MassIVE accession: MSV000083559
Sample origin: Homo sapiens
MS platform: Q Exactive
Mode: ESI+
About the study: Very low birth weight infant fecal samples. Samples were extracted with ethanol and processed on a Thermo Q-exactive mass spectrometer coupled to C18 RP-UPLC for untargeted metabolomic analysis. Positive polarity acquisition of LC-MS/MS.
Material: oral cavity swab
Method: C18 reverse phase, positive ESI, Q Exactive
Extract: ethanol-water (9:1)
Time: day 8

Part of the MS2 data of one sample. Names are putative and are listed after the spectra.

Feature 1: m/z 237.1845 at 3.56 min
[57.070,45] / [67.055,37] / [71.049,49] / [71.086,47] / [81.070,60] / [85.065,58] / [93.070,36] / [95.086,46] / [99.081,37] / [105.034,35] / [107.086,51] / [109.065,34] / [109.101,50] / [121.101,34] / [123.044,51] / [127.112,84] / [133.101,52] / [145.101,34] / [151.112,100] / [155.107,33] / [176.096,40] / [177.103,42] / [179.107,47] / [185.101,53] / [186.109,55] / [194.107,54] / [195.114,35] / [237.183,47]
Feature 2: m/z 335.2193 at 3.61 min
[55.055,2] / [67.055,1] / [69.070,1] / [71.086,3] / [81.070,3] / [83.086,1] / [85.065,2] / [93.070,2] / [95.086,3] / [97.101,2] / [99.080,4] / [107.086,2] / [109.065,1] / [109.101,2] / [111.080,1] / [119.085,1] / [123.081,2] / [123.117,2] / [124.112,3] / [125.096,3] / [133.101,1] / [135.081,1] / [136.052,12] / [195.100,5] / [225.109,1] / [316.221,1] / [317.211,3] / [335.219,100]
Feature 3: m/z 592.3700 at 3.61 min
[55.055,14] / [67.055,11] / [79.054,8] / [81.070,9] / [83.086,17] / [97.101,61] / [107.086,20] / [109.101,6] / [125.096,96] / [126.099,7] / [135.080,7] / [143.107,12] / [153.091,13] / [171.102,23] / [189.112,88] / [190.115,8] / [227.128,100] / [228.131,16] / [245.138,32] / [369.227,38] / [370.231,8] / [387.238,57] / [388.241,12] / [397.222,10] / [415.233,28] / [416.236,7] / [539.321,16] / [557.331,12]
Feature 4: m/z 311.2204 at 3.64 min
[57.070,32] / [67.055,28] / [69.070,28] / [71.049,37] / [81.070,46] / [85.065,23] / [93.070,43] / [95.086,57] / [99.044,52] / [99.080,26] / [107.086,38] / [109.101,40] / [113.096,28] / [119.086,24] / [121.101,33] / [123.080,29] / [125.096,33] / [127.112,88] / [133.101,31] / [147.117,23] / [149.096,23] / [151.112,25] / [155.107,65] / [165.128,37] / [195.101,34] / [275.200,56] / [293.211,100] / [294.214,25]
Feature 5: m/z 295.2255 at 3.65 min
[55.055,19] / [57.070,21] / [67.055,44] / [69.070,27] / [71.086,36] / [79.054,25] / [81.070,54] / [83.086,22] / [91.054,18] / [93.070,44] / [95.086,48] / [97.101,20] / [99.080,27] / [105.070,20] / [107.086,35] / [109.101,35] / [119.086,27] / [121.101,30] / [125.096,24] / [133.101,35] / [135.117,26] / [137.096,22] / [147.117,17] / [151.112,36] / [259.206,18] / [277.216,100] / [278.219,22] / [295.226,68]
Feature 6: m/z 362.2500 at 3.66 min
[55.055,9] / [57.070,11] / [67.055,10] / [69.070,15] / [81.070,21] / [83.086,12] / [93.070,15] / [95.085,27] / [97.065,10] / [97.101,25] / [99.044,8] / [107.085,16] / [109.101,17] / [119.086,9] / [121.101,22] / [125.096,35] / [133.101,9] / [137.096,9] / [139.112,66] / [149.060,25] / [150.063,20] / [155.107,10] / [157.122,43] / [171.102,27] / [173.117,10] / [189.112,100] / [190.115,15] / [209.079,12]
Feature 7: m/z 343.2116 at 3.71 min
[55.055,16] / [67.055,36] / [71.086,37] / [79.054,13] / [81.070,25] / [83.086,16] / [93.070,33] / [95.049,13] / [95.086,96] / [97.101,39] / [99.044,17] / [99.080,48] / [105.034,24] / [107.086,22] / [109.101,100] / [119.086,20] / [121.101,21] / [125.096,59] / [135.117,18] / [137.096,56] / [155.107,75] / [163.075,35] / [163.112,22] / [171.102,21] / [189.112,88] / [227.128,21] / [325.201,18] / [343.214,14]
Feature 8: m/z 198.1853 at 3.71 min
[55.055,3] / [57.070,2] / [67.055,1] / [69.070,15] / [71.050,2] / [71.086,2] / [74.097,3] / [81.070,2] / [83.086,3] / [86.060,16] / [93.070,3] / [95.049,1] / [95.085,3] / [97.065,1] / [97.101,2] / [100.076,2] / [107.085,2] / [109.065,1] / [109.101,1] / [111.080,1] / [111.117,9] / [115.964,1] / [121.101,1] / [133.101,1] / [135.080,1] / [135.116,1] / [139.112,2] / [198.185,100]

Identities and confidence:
1 (237.1845): Composition C15H25O2+; not identified further. Estimated probability 1.00.
Assigned peaks: 237.183 = C15H25O2+ (precursor); 179.107 = C11H15O2+; 155.107 = C9H15O2+; 151.112 = C10H15O+; 133.101 = C10H13+; 127.112 = C8H15O+; 123.044 = C7H7O2+; 121.101 = C9H13+; 109.101 = C8H13+; 109.065 = C7H9O+; 107.086 = C8H11+; 105.034 = C7H5O+; 99.081 = C6H11O+; 95.086 = C7H11+; 93.070 = C7H9+; 85.065 = C5H9O+; 81.070 = C6H9+; 71.086 = C5H11+; 71.049 = C4H7O+; 67.055 = C5H7+; 57.070 = C4H9+
2 (335.2193): Likely formula C18H32O4 ([M+Na]+, ion C18H32NaO4+). Estimated probability 0.97.
Assigned peaks: 335.219 = C18H32NaO4+ (precursor); 317.211 = C18H30NaO3+; 225.109 = C10H18NaO4+; 195.100 = C9H16NaO3+; 136.052 = C8H8O2+•; 135.081 = C9H11O+; 133.101 = C10H13+; 125.096 = C8H13O+; 123.117 = C9H15+; 123.081 = C8H11O+; 119.085 = C9H11+; 111.080 = C7H11O+; 109.101 = C8H13+; 109.065 = C7H9O+; 107.086 = C8H11+; 99.080 = C6H11O+; 97.101 = C7H13+; 95.086 = C7H11+; 93.070 = C7H9+; 85.065 = C5H9O+; 83.086 = C6H11+; 81.070 = C6H9+; 71.086 = C5H11+; 69.070 = C5H9+; 67.055 = C5H7+; 55.055 = C4H7+
3 (592.3700): Likely formula C29H50O11 ([M+NH4]+, ion C29H54NO11+). Estimated probability 1.00.
Assigned peaks: 557.331 = C29H49O10+; 539.321 = C29H47O9+; 415.233 = C21H35O8+; 387.238 = C20H35O7+; 369.227 = C20H33O6+; 245.138 = C12H21O5+; 227.128 = C12H19O4+; 189.112 = C9H17O4+; 171.102 = C9H15O3+; 153.091 = C9H13O2+; 143.107 = C8H15O2+; 135.080 = C9H11O+; 125.096 = C8H13O+; 109.101 = C8H13+; 107.086 = C8H11+; 97.101 = C7H13+; 83.086 = C6H11+; 81.070 = C6H9+; 79.054 = C6H7+; 67.055 = C5H7+; 55.055 = C4H7+
4 (311.2204): Composition C18H31O4+; not identified further.
Assigned peaks: 293.211 = C18H29O3+; 275.200 = C18H27O2+; 195.101 = C11H15O3+; 165.128 = C11H17O+; 155.107 = C9H15O2+; 151.112 = C10H15O+; 149.096 = C10H13O+; 147.117 = C11H15+; 133.101 = C10H13+; 127.112 = C8H15O+; 125.096 = C8H13O+; 123.080 = C8H11O+; 121.101 = C9H13+; 119.086 = C9H11+; 113.096 = C7H13O+; 109.101 = C8H13+; 107.086 = C8H11+; 99.080 = C6H11O+; 99.044 = C5H7O2+; 95.086 = C7H11+; 93.070 = C7H9+; 85.065 = C5H9O+; 81.070 = C6H9+; 71.049 = C4H7O+; 69.070 = C5H9+; 67.055 = C5H7+; 57.070 = C4H9+
5 (295.2255): Composition C18H31O3+; not identified further.
Assigned peaks: 295.226 = C18H31O3+ (precursor); 277.216 = C18H29O2+; 259.206 = C18H27O+; 151.112 = C10H15O+; 147.117 = C11H15+; 137.096 = C9H13O+; 135.117 = C10H15+; 133.101 = C10H13+; 125.096 = C8H13O+; 121.101 = C9H13+; 119.086 = C9H11+; 109.101 = C8H13+; 107.086 = C8H11+; 105.070 = C8H9+; 99.080 = C6H11O+; 97.101 = C7H13+; 95.086 = C7H11+; 93.070 = C7H9+; 91.054 = C7H7+; 83.086 = C6H11+; 81.070 = C6H9+; 79.054 = C6H7+; 71.086 = C5H11+; 69.070 = C5H9+; 67.055 = C5H7+; 57.070 = C4H9+; 55.055 = C4H7+
6 (362.2500): Likely formula C18H32O6 ([M+NH4]+, ion C18H36NO6+). Estimated probability 0.93.
Assigned peaks: 189.112 = C9H17O4+; 173.117 = C9H17O3+; 171.102 = C9H15O3+; 157.122 = C9H17O2+; 155.107 = C9H15O2+; 149.060 = C9H9O2+; 139.112 = C9H15O+; 137.096 = C9H13O+; 133.101 = C10H13+; 125.096 = C8H13O+; 121.101 = C9H13+; 119.086 = C9H11+; 109.101 = C8H13+; 107.085 = C8H11+; 99.044 = C5H7O2+; 97.101 = C7H13+; 97.065 = C6H9O+; 95.085 = C7H11+; 93.070 = C7H9+; 83.086 = C6H11+; 81.070 = C6H9+; 69.070 = C5H9+; 67.055 = C5H7+; 57.070 = C4H9+; 55.055 = C4H7+
7 (343.2116): Composition C18H31O6+; not identified further. Estimated probability 0.96.
Assigned peaks: 343.214 = C18H31O6+ (precursor); 325.201 = C18H29O5+; 227.128 = C12H19O4+; 189.112 = C9H17O4+; 171.102 = C9H15O3+; 163.112 = C11H15O+; 163.075 = C10H11O2+; 155.107 = C9H15O2+; 137.096 = C9H13O+; 135.117 = C10H15+; 125.096 = C8H13O+; 121.101 = C9H13+; 119.086 = C9H11+; 109.101 = C8H13+; 107.086 = C8H11+; 105.034 = C7H5O+; 99.080 = C6H11O+; 99.044 = C5H7O2+; 97.101 = C7H13+; 95.086 = C7H11+; 95.049 = C6H7O+; 93.070 = C7H9+; 83.086 = C6H11+; 81.070 = C6H9+; 79.054 = C6H7+; 71.086 = C5H11+; 67.055 = C5H7+; 55.055 = C4H7+
8 (198.1853): Likely formula C12H23NO ([M+H]+, ion C12H24NO+).
Assigned peaks: 198.185 = C12H24NO+ (precursor); 139.112 = C9H15O+; 135.116 = C10H15+; 121.101 = C9H13+; 111.117 = C8H15+; 111.080 = C7H11O+; 109.101 = C8H13+; 107.085 = C8H11+; 100.076 = C5H10NO+; 97.101 = C7H13+; 97.065 = C6H9O+; 95.085 = C7H11+; 95.049 = C6H7O+; 93.070 = C7H9+; 86.060 = C4H8NO+; 83.086 = C6H11+; 81.070 = C6H9+; 74.097 = C4H12N+; 71.086 = C5H11+; 71.050 = C4H7O+; 69.070 = C5H9+; 67.055 = C5H7+; 57.070 = C4H9+; 55.055 = C4H7+
